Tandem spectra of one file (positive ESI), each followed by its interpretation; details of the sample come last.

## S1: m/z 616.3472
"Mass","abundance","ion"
"83.0491","20","C5H7O+"
"113.0595","100","C6H9O2+"
"127.0751","59","C7H11O2+"
"135.0802","10","C9H11O+"
"161.0958","8","C11H13O+"
"205.1221","2","C13H17O2+"
"291.1582","14","C17H23O4+"
"305.1738","11","C18H25O4+"
"335.1845","7","C19H27O5+"
"349.2006","3","C20H29O5+"
-> Level 3: related to the [M+NH4]+ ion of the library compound, C=C(C)C(=O)OCCOCCOCCOc1ccc(C(C)(C)c2ccc(OCCOCCOCCOC(=O)C(=C)C)cc2)cc1, with -CH2O (-30.0106 Da). 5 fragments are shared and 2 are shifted. Likely C34H46O9, observed as [M+NH4]+. The link is tentative. Observed at 5.9 min.

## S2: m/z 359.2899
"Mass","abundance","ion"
"83.0855","4",""
"98.0962","3",""
"112.0755","9","C6H10NO+"
"112.1119","10","C7H14N+"
"126.1275","4",""
"168.1381","50","C10H18NO+"
"183.1489","4","C10H19N2O+"
"185.1645","100","C10H21N2O+"
"211.1437","11",""
"285.2165","47","C15H29N2O3+"
-> C19H39N2O4+; most likely C19H38N2O4 as [M+H]+. No structure assigned. Observed at 5.4 min.
Chance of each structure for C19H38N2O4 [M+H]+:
- butyl N-[9-(butoxycarbonylamino)nonyl]carbamate, CCCCOC(=O)NCCCCCCCCCNC(=O)OCCCC (24%)
- not listed (76%)

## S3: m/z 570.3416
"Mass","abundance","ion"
"97.1011","17","C7H13+"
"113.0595","100","C6H9O2+"
"125.0960","9","C8H13O+"
"135.0801","3",""
"143.1066","4","C8H15O2+"
"161.0959","52","C11H13O+"
"169.1221","11","C10H17O2+"
"179.1065","4","C11H15O2+"
"411.2161","14","C25H31O5+"
"553.3173","3",""
-> Tentative composition C33H48NO7+. Observed at 6.6 min.

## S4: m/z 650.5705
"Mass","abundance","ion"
"81.0698","1",""
"88.0756","40","C4H10NO+"
"95.0857","2",""
"106.0861","71","C4H12NO2+"
"614.5474","3",""
"632.5605","100","C40H74NO4+"
"650.5698","24","C40H76NO5+ (precursor)"
-> C40H76NO5+; most likely C40H75NO5 as [M+H]+. No structure assigned. Observed at 8.1 min.

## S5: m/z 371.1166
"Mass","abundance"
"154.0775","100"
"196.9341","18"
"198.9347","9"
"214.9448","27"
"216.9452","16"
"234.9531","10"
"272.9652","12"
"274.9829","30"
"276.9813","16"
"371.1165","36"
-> No confident match or formula. Observed at 6.8 min.

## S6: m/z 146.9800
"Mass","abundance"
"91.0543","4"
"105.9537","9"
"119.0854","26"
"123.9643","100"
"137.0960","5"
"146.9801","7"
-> No annotation. Observed at 8.0 min.

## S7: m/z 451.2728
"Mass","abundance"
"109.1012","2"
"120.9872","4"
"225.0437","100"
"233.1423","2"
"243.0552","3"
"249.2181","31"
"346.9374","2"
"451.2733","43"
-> Not annotated. Observed at 6.6 min.

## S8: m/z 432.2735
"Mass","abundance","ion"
"97.0645","6","C6H9O+"
"109.1008","6","C8H13+"
"134.0596","87","C8H8NO+"
"152.0702","10","C8H10NO2+"
"153.1269","6","C10H17O+"
"164.0700","13","C9H10NO2+"
"252.1586","45","C14H22NO3+"
"264.1584","100","C15H22NO3+"
"314.1736","11","C19H24NO3+"
"432.2732","33","C25H38NO5+ (precursor)"
-> Composition C25H38NO5+; not identified further. Observed at 5.6 min.

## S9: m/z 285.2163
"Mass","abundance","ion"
"83.0855","12","C6H11+"
"112.0755","19","C6H10NO+"
"112.1119","25","C7H14N+"
"123.1168","6","C9H15+"
"126.0911","7","C7H12NO+"
"126.1277","9","C8H16N+"
"140.1432","6","C9H18N+"
"168.1381","67","C10H18NO+"
"185.1646","100","C10H21N2O+"
"285.2156","6","C15H29N2O3+ (precursor)"
-> C15H29N2O3+; most likely C15H28N2O3 as [M+H]+. No structure assigned. Observed at 5.4 min.

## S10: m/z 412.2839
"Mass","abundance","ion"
"163.1119","1",""
"178.0860","30","C10H12NO2+"
"206.1174","100","C12H16NO2+"
"300.1590","3",""
"356.2219","8","C22H30NO3+"
"371.1166","5",""
"412.2837","46","C26H38NO3+ (precursor)"
-> C26H38NO3+; most likely C26H37NO3 as [M+H]+. No structure assigned. Likely class: Benzene and substituted derivatives. Observed at 6.6 min.

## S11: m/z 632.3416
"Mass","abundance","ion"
"99.0439","82","C5H7O2+"
"113.0595","100","C6H9O2+"
"133.0646","2",""
"135.0801","7","C9H11O+"
"161.0959","8","C11H13O+"
"205.1221","3",""
"277.1425","2",""
"291.1582","8","C17H23O4+"
"321.1689","12","C18H25O5+"
"335.1844","11","C19H27O5+"
-> C34H50NO10+; most likely C34H46O10 as [M+NH4]+. No structure assigned. Likely class: Benzene and substituted derivatives. Observed at 5.7 min.
Chance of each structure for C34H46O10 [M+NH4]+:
- C=CC(=O)OCCOCCOCCOc1ccc(C(C)(C)c2ccc(OCCOCCOCCOC(=O)C(=C)C)cc2)cc1 (in silico) (16%)
- not listed (84%)

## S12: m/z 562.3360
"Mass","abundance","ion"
"99.0439","13","C5H7O2+"
"113.0595","100","C6H9O2+"
"123.1166","24","C9H15+"
"135.0802","17","C9H11O+"
"151.1116","23","C10H15O+"
"164.0703","14","C9H10NO2+"
"207.1377","27","C13H19O2+"
"264.1589","91","C15H22NO3+"
"444.2373","69","C25H34NO6+"
"562.3360","41","C31H48NO8+ (precursor)"
-> Composition C31H48NO8+; not identified further. Observed at 5.7 min.

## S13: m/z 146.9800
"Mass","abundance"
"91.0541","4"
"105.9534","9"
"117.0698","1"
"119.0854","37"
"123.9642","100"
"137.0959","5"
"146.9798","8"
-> Unknown. Observed at 7.9 min.

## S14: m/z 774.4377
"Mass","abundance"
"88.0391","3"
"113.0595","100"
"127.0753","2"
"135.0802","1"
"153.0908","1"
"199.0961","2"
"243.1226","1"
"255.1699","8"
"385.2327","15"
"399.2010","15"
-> Unassigned. Observed at 5.5 min.

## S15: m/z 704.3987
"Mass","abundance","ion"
"83.0491","15","C5H7O+"
"113.0595","100","C6H9O2+"
"127.0751","82","C7H11O2+"
"135.0801","5","C9H11O+"
"161.0958","8","C11H13O+"
"205.1219","3",""
"291.1580","4","C17H23O4+"
"305.1736","2",""
"335.1846","3",""
"349.2001","3",""
-> C38H58NO11+; most likely C38H54O11 as [M+NH4]+. No structure assigned. Likely class: Benzene and substituted derivatives. Observed at 5.9 min.

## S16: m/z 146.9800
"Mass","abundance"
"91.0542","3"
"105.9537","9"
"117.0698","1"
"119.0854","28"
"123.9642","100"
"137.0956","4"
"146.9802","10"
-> Unknown. Observed at 8.0 min.

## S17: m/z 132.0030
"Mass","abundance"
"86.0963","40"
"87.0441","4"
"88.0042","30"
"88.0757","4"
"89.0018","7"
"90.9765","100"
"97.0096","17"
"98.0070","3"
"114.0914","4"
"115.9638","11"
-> No annotation. Observed at 6.8 min.

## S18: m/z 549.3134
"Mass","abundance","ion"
"83.0855","9","C6H11+"
"87.0440","5","C4H7O2+"
"113.0595","12","C6H9O2+"
"115.0752","10","C6H11O2+"
"169.1220","15","C10H17O2+"
"321.1778","14","C15H26N2NaO4+"
"407.2146","18","C19H32N2NaO6+"
"461.2978","3","C24H42N2NaO5+"
"463.2771","24","C23H40N2NaO6+"
"549.3141","100","C27H46N2NaO8+ (precursor)"
-> C27H46N2NaO8+; most likely C27H46N2O8 as [M+Na]+. No structure assigned. Observed at 5.5 min.

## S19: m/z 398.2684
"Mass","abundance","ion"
"82.0652","3",""
"88.0756","7","C4H10NO+"
"106.0862","12","C4H12NO2+"
"203.1426","6","C14H19O+"
"219.1742","100","C15H23O+"
"252.2679","7",""
"264.2680","74",""
"282.2785","7",""
"370.0259","6",""
"380.3528","3",""
-> Tentative composition C25H36NO3+. Observed at 6.4 min.
Chance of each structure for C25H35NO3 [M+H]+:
- CC(C)(C)c1cc(CCCOC(=O)CNc2ccccc2)cc(C(C)(C)C)c1O (17%)
- not listed (83%)

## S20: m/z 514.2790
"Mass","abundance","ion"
"91.0541","2",""
"113.0595","100","C6H9O2+"
"119.0490","13","C8H7O+"
"161.0959","18","C11H13O+"
"205.1222","1",""
"247.1325","3",""
"291.1582","6","C17H23O4+"
-> Composition C29H40NO7+; not identified further. Likely class: Benzene and substituted derivatives. Observed at 6.2 min.

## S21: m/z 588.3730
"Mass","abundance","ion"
"97.0646","10","C6H9O+"
"115.0752","100","C6H11O2+"
"211.1325","5","C12H19O3+"
"229.1431","17","C12H21O4+"
"343.2111","4",""
"457.2785","2",""
"571.3475","1",""
-> Formula only (level 4): ion C30H54NO10+; adduct uncertain. Observed at 5.8 min.

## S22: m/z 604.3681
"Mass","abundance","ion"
"97.0648","4","C6H9O+"
"113.0595","100","C6H9O2+"
"115.0752","19","C6H11O2+"
"131.0701","12","C6H11O3+"
"141.0908","13","C8H13O2+"
"159.1015","5","C8H15O3+"
"161.0955","3",""
"245.1379","13","C12H21O5+"
"255.1587","3",""
"587.3424","7","C30H51O11+"
-> C30H54NO11+; most likely C30H50O11 as [M+NH4]+. No structure assigned. Observed at 5.6 min.

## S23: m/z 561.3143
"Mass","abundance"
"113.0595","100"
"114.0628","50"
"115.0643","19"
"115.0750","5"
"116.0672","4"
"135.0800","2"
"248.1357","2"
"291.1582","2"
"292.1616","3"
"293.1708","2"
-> Unassigned. Observed at 6.0 min.

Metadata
Organism or sample type: Homo sapiens
Acquired on: Q Exactive
Extract: methanol-water (1:1)
Method: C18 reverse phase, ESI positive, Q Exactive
Clinical group: no disease reported
Material: tooth powder
Dataset: phase2 1000 teeth
Keywords: Teeth, Stains
